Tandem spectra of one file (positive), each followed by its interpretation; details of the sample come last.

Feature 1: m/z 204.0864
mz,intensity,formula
204.086,79,C8H14NO5+ precursor
186.076,18,C8H12NO4+ loss of H2O
158.117,50,
158.081,100,C7H12NO3+ loss of CH2O2
145.049,11,C6H9O4+ loss of C2H5NO
144.102,36,
144.065,11,C6H10NO3+ loss of C2H4O2
130.086,8,C6H12NO2+ loss of C2H2O3
128.070,16,C6H10NO2+ loss of C2H4O3
116.071,25,C5H10NO2+ loss of C3H4O3
-> The ion is C8H14NO5+. It comes off at 58 s.

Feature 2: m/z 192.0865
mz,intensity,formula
192.087,68,C7H14NO5+ precursor
146.081,100,C6H12NO3+ loss of CH2O2
146.045,58,C5H8NO4+ loss of C2H6O
132.065,12,C5H10NO3+ loss of C2H4O2
132.029,37,C4H6NO4+ loss of C3H8O
128.070,15,C6H10NO2+ loss of CH2O2 + H2O
128.034,12,C5H6NO3+ loss of C2H8O2
102.055,9,C4H8NO2+ loss of C3H6O3
76.040,28,C2H6NO2+
71.050,34,C4H7O+
-> Ion C7H14NO5+, likely [M+H]+ of C7H13NO5; structure open. It comes off at 57 s.
Chance of each structure for C7H13NO5 [M+H]+: 2-(3-hydroxypropylamino)butanedioic acid, O=C(O)CC(NCCCO)C(=O)O (0.17) | 2-(carboxymethylamino)-4-hydroxypentanoic acid, CC(O)CC(NCC(=O)O)C(=O)O (0.05) | something else (0.78)

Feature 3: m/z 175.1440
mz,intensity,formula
175.144,100,C8H19N2O2+ precursor
158.092,9,
144.102,36,C7H14NO2+ loss of CH5N
130.086,45,C6H12NO2+ loss of C2H7N
116.071,25,C5H10NO2+ loss of C3H9N
86.097,91,C5H12N+ loss of C3H7NO2
72.081,10,C4H10N+
70.066,20,C4H8N+
60.056,27,
58.066,13,C3H8N+
-> The ion is C8H19N2O2+. It comes off at 53 s.

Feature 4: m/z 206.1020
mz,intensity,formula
206.102,64,C8H16NO5+ precursor
188.091,7,C8H14NO4+ loss of H2O
160.096,100,C7H14NO3+ loss of CH2O2
160.060,57,C6H10NO4+ loss of C2H6O
146.081,16,C6H12NO3+ loss of C2H4O2
146.045,21,C5H8NO4+ loss of C3H8O
142.086,6,C7H12NO2+ loss of CH2O2 + H2O
142.050,11,C6H8NO3+ loss of C2H8O2
130.086,10,C6H12NO2+ loss of C2H4O3
90.055,5,C3H8NO2+
-> Ion C8H16NO5+, likely [M+H]+ of C8H15NO5; structure open. Class: Carboxylic acids and derivatives. It comes off at 58 s.
Chance of each structure for C8H15NO5 [M+H]+: 2-(3-hydroxypropylamino)pentanedioic acid, O=C(O)CCC(NCCCO)C(=O)O (0.07) | CC(CC(=O)O)NC(C(=O)O)C(C)O (in silico) (0.03) | something else (0.90)

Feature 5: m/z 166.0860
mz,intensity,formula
166.086,100,C9H12NO2+ precursor
142.967,5,
87.044,51,C4H7O2+ loss of C5H5N
80.050,58,C5H6N+ loss of C4H6O2
74.024,2,
-> The ion is C9H12NO2+. It comes off at 57 s.

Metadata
Source: Solanum
Acquired on: Q Exactive Plus
Preparation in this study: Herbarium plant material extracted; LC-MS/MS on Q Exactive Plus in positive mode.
Method: positive mode, Q Exactive Plus
Material: herbarium plant specimen
Dataset: RFA Herbarium Solanum samples 2018
MassIVE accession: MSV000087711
